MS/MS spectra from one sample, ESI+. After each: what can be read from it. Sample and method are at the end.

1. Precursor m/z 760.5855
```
(760.5857,43) precursor,
(403.2790,6) C25H39O4+,
(185.0755,6),
(184.0711,100) C5H15NO4P+
```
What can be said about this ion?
Fragments are those of a phosphatidylcholine. Mass fits PC 34:1, C42H82NO8P, as [M+H]+. Retention time: 9.5 min.

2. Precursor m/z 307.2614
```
(307.2614,100) precursor,
(261.2187,19) C18H29O+ loss of C2H6O,
(243.2052,22),
(163.1484,17),
(163.1081,14),
(151.1456,21) C11H19+,
(143.1084,16),
(137.1341,12),
(135.1164,26) C10H15+,
(133.0988,13) C10H13+,
(123.1158,19) C9H15+,
(121.1031,17),
(95.0849,84) C7H11+,
(81.0667,15)
```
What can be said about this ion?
Composition C20H35O2+; not identified further. Retention time: 9.4 min.

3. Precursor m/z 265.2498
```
(265.2505,100) precursor,
(247.2412,16) C18H31+ loss of H2O,
(163.1464,2) C12H19+,
(149.1292,4),
(135.1158,9) C10H15+,
(133.1117,3),
(123.1176,4),
(121.0966,4),
(113.1028,3),
(111.0791,3) C7H11O+,
(109.1004,4) C8H13+,
(83.0864,3),
(83.0337,3),
(81.0693,2) C6H9+
```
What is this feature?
Composition C18H33O+; not identified further. May be an in-source fragment. Retention time: 9.6 min.

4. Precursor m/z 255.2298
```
(255.2283,44) precursor,
(238.2182,25),
(237.2195,100) C16H29O+ loss of H2O,
(219.2086,87) C16H27+ loss of 2 H2O,
(189.9992,32),
(163.1440,23),
(157.1208,22) C9H17O2+ loss of C7H14,
(153.1238,27),
(135.1137,28),
(123.1128,24),
(111.0800,22) C7H11O+,
(109.1009,23) C8H13+,
(97.1017,33),
(83.0839,36) C6H11+
```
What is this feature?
Composition C16H31O2+; not identified further. Retention time: 9.5 min.

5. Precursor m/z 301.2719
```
(301.2724,19) precursor,
(284.2680,20),
(283.2674,59),
(255.2300,100) C16H31O2+ loss of C2H6O,
(238.2230,11),
(237.2140,79),
(220.2094,15),
(219.2113,70),
(199.1640,12),
(163.1463,38) C12H19+,
(149.1296,42) C11H17+,
(135.1154,16) C10H15+,
(123.1165,22) C9H15+,
(83.0836,26) C6H11+
```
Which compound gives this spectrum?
C18H37O3+; most likely C18H36O3 as [M+H]+. No structure assigned. Retention time: 9.2 min.
Ranked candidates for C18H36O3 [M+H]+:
  0.06 ethyl 10-hydroxyhexadecanoate, CCCCCCC(O)CCCCCCCCC(=O)OCC
  0.05 ethyl 11-hydroxyhexadecanoate, CCCCCC(O)CCCCCCCCCC(=O)OCC
  0.04 ethyl 16-hydroxyhexadecanoate, CCOC(=O)CCCCCCCCCCCCCCCO
  0.85 something else

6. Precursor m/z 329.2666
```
(329.2641,31) precursor,
(327.3829,15),
(312.2592,14),
(311.2542,60) C19H35O3+ loss of H2O,
(255.2304,17) C16H31O2+ loss of C3H6O2,
(238.2224,17),
(237.2196,100) C16H29O+ loss of C3H8O3,
(220.2121,11),
(219.2098,40) C16H27+,
(135.1162,11) C10H15+,
(123.1133,9),
(121.0999,21) C9H13+,
(83.0850,12) C6H11+,
(81.0689,13) C6H9+
```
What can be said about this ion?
Composition C19H37O4+; not identified further. Retention time: 8.6 min.

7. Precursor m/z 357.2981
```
(357.2969,22) precursor,
(340.2881,11),
(339.2867,66) C21H39O3+ loss of H2O,
(283.2611,11) C18H35O2+ loss of C3H6O2,
(266.2528,16),
(265.2501,100) C18H33O+ loss of C3H8O3,
(247.2401,31) C18H31+,
(149.1302,10) C11H17+,
(135.1153,12) C10H15+,
(121.1001,18) C9H13+,
(97.1002,9) C7H13+,
(95.0844,11) C7H11+,
(83.0849,13) C6H11+,
(81.0694,12) C6H9+
```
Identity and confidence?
[M+H]+ of MG 18:1, C21H40O4; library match, given at the level the spectrum supports. Retention time: 9.6 min.

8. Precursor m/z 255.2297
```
(255.2304,38) precursor,
(238.2225,17),
(237.2186,100) C16H29O+ loss of H2O,
(219.2096,54) C16H27+ loss of 2 H2O,
(189.9989,13),
(167.1388,21),
(163.1481,30),
(153.1251,18) C10H17O+,
(139.1088,19),
(135.1154,14) C10H15+,
(129.0929,13),
(125.0937,21) C8H13O+,
(97.1009,14) C7H13+,
(83.0863,13)
```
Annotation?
Composition C16H31O2+; not identified further. Retention time: 9.5 min.

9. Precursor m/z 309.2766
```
(309.2773,69) precursor,
(264.2366,25),
(263.2346,100) C18H31O+ loss of C2H6O,
(245.2235,93) C18H29+ loss of C2H8O2,
(163.1461,18) C12H19+,
(161.1309,23) C12H17+,
(149.1307,16) C11H17+,
(147.1154,19) C11H15+,
(135.1154,20) C10H15+,
(133.1023,16),
(121.1004,21) C9H13+,
(97.1009,32) C7H13+,
(95.0847,35) C7H11+,
(81.0693,23) C6H9+
```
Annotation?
Lipid FA 18:2 ethyl ester (C20H36O2, [M+H]+), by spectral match. Retention time: 9.8 min.

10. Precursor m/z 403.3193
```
(403.3146,6) precursor,
(386.3123,29),
(385.3080,100) C26H41O2+ loss of H2O,
(339.2632,12) C24H35O+ loss of C2H8O2,
(275.1979,6) C18H27O2+,
(229.1546,5) C16H21O+,
(215.1777,9) C16H23+,
(201.1654,6),
(147.1155,6) C11H15+,
(137.0975,5),
(135.1152,9) C10H15+,
(129.0885,5) C7H13O2+,
(121.0985,5),
(119.0856,7) C9H11+
```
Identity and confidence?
Composition C26H43O3+; not identified further. Likely class: Steroids and steroid derivatives. Retention time: 8.6 min.

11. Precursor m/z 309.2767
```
(309.2774,87) precursor,
(264.2396,18),
(263.2336,100) C18H31O+ loss of C2H6O,
(245.2233,78) C18H29+ loss of C2H8O2,
(175.1473,16),
(163.1462,17) C12H19+,
(147.1133,14),
(133.0999,20) C10H13+,
(123.1166,14) C9H15+,
(109.0994,18) C8H13+,
(97.0999,28) C7H13+,
(95.0842,27) C7H11+,
(83.0848,24) C6H11+,
(81.0696,18) C6H9+
```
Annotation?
C20H37O2+; most likely C20H36O2 as [M+H]+. No structure assigned. Retention time: 9.8 min.

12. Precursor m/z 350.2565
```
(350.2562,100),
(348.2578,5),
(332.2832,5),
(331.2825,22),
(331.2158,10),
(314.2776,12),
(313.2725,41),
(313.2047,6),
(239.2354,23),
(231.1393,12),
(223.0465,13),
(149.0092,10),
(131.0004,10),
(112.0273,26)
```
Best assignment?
Unknown. Retention time: 9.5 min.

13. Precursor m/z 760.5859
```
(760.5833,30) precursor,
(184.0713,100) C5H15NO4P+,
(124.9991,4) C2H6O4P+
```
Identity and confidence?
Lipid: PC 34:1 (C42H82NO8P, [M+H]+). Retention time: 8.8 min.

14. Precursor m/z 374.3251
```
(358.3025,22),
(357.2982,67) C21H41O4+ loss of NH3,
(340.2915,22),
(339.2866,92) C21H39O3+ loss of H2O + NH3,
(283.2614,26) C18H35O2+ loss of C3H9NO2,
(266.2558,29),
(265.2502,100) C18H33O+,
(247.2371,35),
(149.1316,14) C11H17+,
(135.1154,18) C10H15+,
(121.1001,21) C9H13+,
(112.0272,12),
(95.0859,12) C7H11+,
(81.0697,13) C6H9+
```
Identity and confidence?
Lipid MG 18:1 (C21H40O4, [M+NH4]+); chains and positions are not fixed. Retention time: 9.7 min.

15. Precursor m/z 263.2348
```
(263.2355,100) precursor,
(245.2227,26) C18H29+ loss of H2O,
(177.1604,6),
(176.1507,6),
(165.1581,9),
(163.1456,5) C12H19+,
(151.1497,5),
(149.1317,7) C11H17+,
(135.1141,4) C10H15+,
(123.1153,13) C9H15+,
(109.0999,9) C8H13+,
(107.0835,5) C8H11+,
(95.0853,7) C7H11+,
(81.0703,11) C6H9+
```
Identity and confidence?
Composition C18H31O+; not identified further. May be an in-source fragment. Retention time: 9.0 min.

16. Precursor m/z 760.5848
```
(760.5856,51) precursor,
(403.2798,10) C25H39O4+,
(185.0733,6),
(184.0711,100) C5H15NO4P+
```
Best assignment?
Fragments are those of a phosphatidylcholine. Mass fits PC 34:1, C42H82NO8P, as [M+H]+. Retention time: 9.5 min.

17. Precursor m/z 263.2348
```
(263.2337,100) precursor,
(245.2235,20) C18H29+ loss of H2O,
(175.1450,4) C13H19+ loss of C5H12O,
(165.1629,6) C12H21+ loss of C6H10O,
(163.1483,5),
(151.1445,8),
(135.1148,8) C10H15+,
(123.1170,10) C9H15+,
(109.1001,10) C8H13+,
(107.0824,4),
(97.1005,5) C7H13+,
(95.0849,11) C7H11+,
(93.0675,5),
(81.0692,18) C6H9+
```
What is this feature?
Composition C18H31O+; not identified further. May be an in-source fragment. Retention time: 9.0 min.

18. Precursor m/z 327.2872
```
(327.2875,14) precursor,
(309.2758,54) C20H37O2+ loss of H2O,
(279.2296,18) C18H31O2+ loss of C2H8O,
(264.2375,23),
(263.2347,100) C18H31O+ loss of C2H8O2,
(245.2249,61) C18H29+ loss of C2H10O3,
(163.1467,15) C12H19+,
(135.1138,14),
(121.0991,15) C9H13+,
(109.1000,14) C8H13+,
(97.1003,23) C7H13+,
(95.0851,18) C7H11+,
(83.0861,13),
(81.0695,13) C6H9+
```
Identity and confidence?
Composition C20H39O3+; not identified further. Retention time: 9.8 min.

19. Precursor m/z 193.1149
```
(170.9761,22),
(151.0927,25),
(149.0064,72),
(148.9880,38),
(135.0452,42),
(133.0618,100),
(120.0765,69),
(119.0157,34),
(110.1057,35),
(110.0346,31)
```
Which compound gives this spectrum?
Not annotated. Retention time: 8.9 min.

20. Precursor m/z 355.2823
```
(355.2826,16) precursor,
(338.2747,13),
(337.2714,48) C21H37O3+ loss of H2O,
(264.2382,21),
(263.2347,100) C18H31O+ loss of C3H8O3,
(246.2269,9),
(245.2245,46) C18H29+,
(165.1613,9) C12H21+,
(133.0991,9) C10H13+,
(123.1155,11) C9H15+,
(121.0993,10) C9H13+,
(109.0997,18) C8H13+,
(95.0849,24) C7H11+,
(81.0694,19) C6H9+
```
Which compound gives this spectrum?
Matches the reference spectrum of MG 18:2: C21H38O4, ion [M+H]+. Retention time: 9.0 min.

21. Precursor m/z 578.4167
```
(578.4159,100) precursor,
(576.3948,11),
(575.3908,24),
(561.4033,3),
(560.4120,4),
(366.3383,3),
(258.1092,4),
(185.0742,8),
(184.0710,62) C5H15NO4P+,
(124.9980,8) C2H6O4P+,
(104.1054,19) C5H14NO+
```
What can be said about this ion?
Fragments are those of a lysophosphatidylcholine. Mass fits LPC 22:1, C30H60NO7P, as [M+H]+. Retention time: 9.5 min.

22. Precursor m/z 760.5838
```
(760.5850,42) precursor,
(185.0730,7),
(184.0714,100) C5H15NO4P+
```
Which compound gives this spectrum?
Fragments are those of a phosphatidylcholine. Mass fits PC 34:1, C42H82NO8P, as [M+H]+. Retention time: 9.3 min.

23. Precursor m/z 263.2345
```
(263.2350,100) precursor,
(246.2285,4),
(245.2237,23) C18H29+ loss of H2O,
(165.1615,4) C12H21+ loss of C6H10O,
(163.1452,3) C12H19+,
(151.1437,3),
(147.1154,5) C11H15+,
(133.0977,5),
(123.1161,7) C9H15+,
(121.0987,6) C9H13+,
(119.0849,3) C9H11+,
(109.0994,10) C8H13+,
(95.0844,13) C7H11+,
(81.0689,9) C6H9+
```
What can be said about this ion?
Composition C18H31O+; not identified further. Likely class: Fatty Acyls. May be an in-source fragment. Retention time: 9.1 min.

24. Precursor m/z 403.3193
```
(387.3097,5),
(386.3123,21),
(385.3079,100) C26H41O2+ loss of H2O,
(339.2634,11) C24H35O+ loss of C2H8O2,
(243.2072,5) C18H27+,
(215.1745,4),
(175.1483,4),
(161.1284,6),
(149.1310,5) C11H17+,
(147.1158,6) C11H15+,
(133.0988,5) C10H13+,
(121.1001,5) C9H13+,
(119.0830,5) C9H11+
```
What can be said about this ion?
Composition C26H43O3+; not identified further. Retention time: 8.6 min.

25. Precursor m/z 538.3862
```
(538.3842,100) precursor,
(536.3909,9),
(536.3359,6),
(535.3936,7),
(535.3474,7),
(520.3812,6),
(518.3928,6),
(517.3850,5),
(435.2827,5) C22H44O6P+,
(356.3202,5),
(355.3202,22),
(277.2087,5),
(184.0714,66) C5H15NO4P+,
(104.1053,17) C5H14NO+
```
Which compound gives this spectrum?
LPC 19:0, C27H56NO7P, [M+H]+; lysophosphatidylcholine by its class-specific fragments. Branching and the place of the chain on the backbone are not determined. Retention time: 8.9 min.

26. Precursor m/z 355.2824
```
(355.2812,12) precursor,
(338.2734,14),
(337.2723,40) C21H37O3+ loss of H2O,
(264.2379,17),
(263.2347,100) C18H31O+ loss of C3H8O3,
(245.2245,57) C18H29+,
(161.1310,11) C12H17+,
(149.1309,10) C11H17+,
(147.1152,11) C11H15+,
(133.1009,11) C10H13+,
(123.1159,14) C9H15+,
(109.0995,14) C8H13+,
(95.0847,25) C7H11+,
(81.0691,16) C6H9+
```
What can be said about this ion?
[M+H]+ of MG 18:2, C21H38O4; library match, given at the level the spectrum supports. Retention time: 9.0 min.

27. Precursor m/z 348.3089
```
(332.2868,15),
(331.2834,55) C19H39O4+ loss of NH3,
(331.2123,25),
(314.2771,16),
(313.2722,100) C19H37O3+ loss of H2O + NH3,
(313.2022,16),
(257.2473,10),
(240.2388,8),
(239.2336,56) C16H31O+,
(130.9994,13),
(109.1006,9) C8H13+,
(95.0853,17) C7H11+,
(85.1002,10) C6H13+,
(81.0688,15) C6H9+
```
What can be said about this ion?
[M+NH4]+ of C19H38O4. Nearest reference: MG 16:0; the fit is partial. Branching and the place of the chain on the backbone are not determined. Retention time: 9.6 min.

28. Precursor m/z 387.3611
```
(387.3590,22) precursor,
(385.2874,10),
(370.3607,18),
(369.3475,100) C27H45+ loss of H2O,
(258.2260,11),
(243.2069,15) C18H27+,
(215.1774,14) C16H23+,
(203.1812,10),
(189.1578,11),
(161.1302,11) C12H17+,
(149.1335,13),
(145.0973,11),
(123.1168,10) C9H15+,
(121.1005,21) C9H13+
```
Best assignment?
Composition C27H47O+; not identified further. Retention time: 8.9 min.
Ranked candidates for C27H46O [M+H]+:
  0.05 CC(C)CCCC(C)C1CCC2C3CC(O)C45CC4CCC5(C)C3CCC12C
  0.03 zymostenol, CC(C)CCCC(C)C1CCC2C3=C(CCC21C)C1(C)CCC(O)CC1CC3
  0.03 5alpha-cholest-7-en-3beta-ol, CC(C)CCCC(C)C1CCC2C3=CCC4CC(O)CCC4(C)C3CCC21C
  0.03 Doristerol, CC(C)CCCC(C)C1CCC2=C3CCC4CC(O)CCC4(C)C3CCC21C
  0.03 CC(C)CCCC(C)C1CCC2C(=CC=C3CC(O)CCC3C)CCCC21C
  0.83 something else

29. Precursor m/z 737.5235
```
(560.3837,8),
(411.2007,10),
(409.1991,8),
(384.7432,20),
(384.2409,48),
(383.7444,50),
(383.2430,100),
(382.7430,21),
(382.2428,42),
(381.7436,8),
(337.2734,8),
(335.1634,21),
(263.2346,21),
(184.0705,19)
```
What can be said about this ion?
Not annotated. Retention time: 9.0 min.

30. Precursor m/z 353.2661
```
(353.2646,91) precursor,
(335.2515,10),
(279.2387,7),
(262.2218,16),
(261.2187,100) C18H29O+ loss of C3H8O3,
(243.2070,28) C18H27+,
(159.1167,8),
(149.1305,13) C11H17+,
(135.1168,9) C10H15+,
(131.0823,9),
(121.0988,17) C9H13+,
(109.0970,9),
(107.0848,6) C8H11+,
(81.0690,9) C6H9+
```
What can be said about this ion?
Composition C21H37O4+; not identified further. Retention time: 8.6 min.

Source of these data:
Sample origin: Mus musculus
MS platform: maXis
Preparation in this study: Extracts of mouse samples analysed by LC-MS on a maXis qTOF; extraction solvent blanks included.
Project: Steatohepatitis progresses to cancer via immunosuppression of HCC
Tags: HCC, NAFLD, NASH
